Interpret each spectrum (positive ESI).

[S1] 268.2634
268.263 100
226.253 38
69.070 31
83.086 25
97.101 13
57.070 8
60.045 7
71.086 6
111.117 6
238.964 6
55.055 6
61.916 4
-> The ion is C17H34NO+. Confidence 1.00. It comes off at 10.4 min.
Assigned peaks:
268.263 precursor
226.253 C15H32N+ loss of C2H2O
111.117 C8H15+ loss of C9H19NO
97.101 C7H13+ loss of C10H21NO
83.086 C6H11+ loss of C11H23NO
71.086 C5H11+ loss of C12H23NO
69.070 C5H9+ loss of C12H25NO
60.045 C2H6NO+
57.070 C4H9+
55.055 C4H7+

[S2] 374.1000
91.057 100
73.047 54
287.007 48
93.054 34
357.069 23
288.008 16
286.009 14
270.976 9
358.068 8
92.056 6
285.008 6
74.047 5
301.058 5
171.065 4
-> Unassigned. It comes off at 10.7 min.

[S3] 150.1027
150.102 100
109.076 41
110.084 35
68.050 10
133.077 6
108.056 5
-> The ion is C8H12N3+. Confidence 1.00. It comes off at 13.2 min.
Assigned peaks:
150.102 precursor
133.077 C8H9N2+ loss of NH3
109.076 C6H9N2+ loss of C2H3N
108.056 C5H6N3+ loss of C3H6
68.050 C4H6N+ loss of C4H6N2

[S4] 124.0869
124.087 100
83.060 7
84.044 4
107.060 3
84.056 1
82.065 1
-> The ion is C6H10N3+. Confidence 1.00. It comes off at 13.8 min.
Assigned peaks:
124.087 precursor
107.060 C6H7N2+ loss of NH3
84.056 C3H6N3+ loss of C3H4
83.060 C4H7N2+ loss of C2H3N
82.065 C5H8N+ loss of CH2N2

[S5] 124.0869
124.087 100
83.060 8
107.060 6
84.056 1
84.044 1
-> The ion is C6H10N3+. Confidence 1.00. It comes off at 12.8 min.
Assigned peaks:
124.087 precursor
107.060 C6H7N2+ loss of NH3
84.056 C3H6N3+ loss of C3H4
83.060 C4H7N2+ loss of C2H3N

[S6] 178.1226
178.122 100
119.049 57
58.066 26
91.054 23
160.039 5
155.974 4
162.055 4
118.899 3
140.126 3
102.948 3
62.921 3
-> The ion is C11H16NO+. Confidence 1.00. It comes off at 9.7 min.
Chance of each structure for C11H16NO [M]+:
(3-formylphenyl)methyl-trimethylazanium, C[N+](C)(C)Cc1cccc(C=O)c1 0.17
(2-formylphenyl)methyl-trimethylazanium, C[N+](C)(C)Cc1ccccc1C=O 0.17
trimethyl(phenacyl)azanium, C[N+](C)(C)CC(=O)c1ccccc1 0.16
(4-formylphenyl)methyl-trimethylazanium, C[N+](C)(C)Cc1ccc(C=O)cc1 0.04
not listed 0.46
Assigned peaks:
178.122 precursor
119.049 C8H7O+ loss of C3H9N
91.054 C7H7+ loss of C4H9NO
58.066 C3H8N+ loss of C8H8O

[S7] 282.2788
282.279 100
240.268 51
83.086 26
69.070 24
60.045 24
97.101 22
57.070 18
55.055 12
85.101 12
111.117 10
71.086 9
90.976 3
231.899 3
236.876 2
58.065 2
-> The ion is C18H36NO+. Confidence 1.00. It comes off at 13.8 min.
Assigned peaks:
282.279 precursor
240.268 C16H34N+ loss of C2H2O
111.117 C8H15+ loss of C10H21NO
97.101 C7H13+ loss of C11H23NO
85.101 C6H13+ loss of C12H23NO
83.086 C6H11+ loss of C12H25NO
71.086 C5H11+
69.070 C5H9+
60.045 C2H6NO+
58.065 C3H8N+
57.070 C4H9+
55.055 C4H7+

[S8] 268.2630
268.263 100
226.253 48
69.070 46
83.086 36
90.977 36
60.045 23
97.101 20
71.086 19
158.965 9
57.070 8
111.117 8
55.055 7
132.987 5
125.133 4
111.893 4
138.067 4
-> Tentative composition C17H34NO+. Confidence 0.88. It comes off at 13.8 min.
Assigned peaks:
268.263 precursor
226.253 C15H32N+ loss of C2H2O
125.133 C9H17+ loss of C8H17NO
111.117 C8H15+ loss of C9H19NO
97.101 C7H13+ loss of C10H21NO
83.086 C6H11+ loss of C11H23NO
71.086 C5H11+ loss of C12H23NO
69.070 C5H9+ loss of C12H25NO
60.045 C2H6NO+
57.070 C4H9+
55.055 C4H7+

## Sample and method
MS platform: Q Exactive
Study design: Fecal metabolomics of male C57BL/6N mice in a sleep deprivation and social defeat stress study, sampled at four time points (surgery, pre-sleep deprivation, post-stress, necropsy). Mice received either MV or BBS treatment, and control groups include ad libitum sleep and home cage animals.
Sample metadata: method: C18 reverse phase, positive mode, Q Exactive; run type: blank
Dataset: ONR Primary - Stool
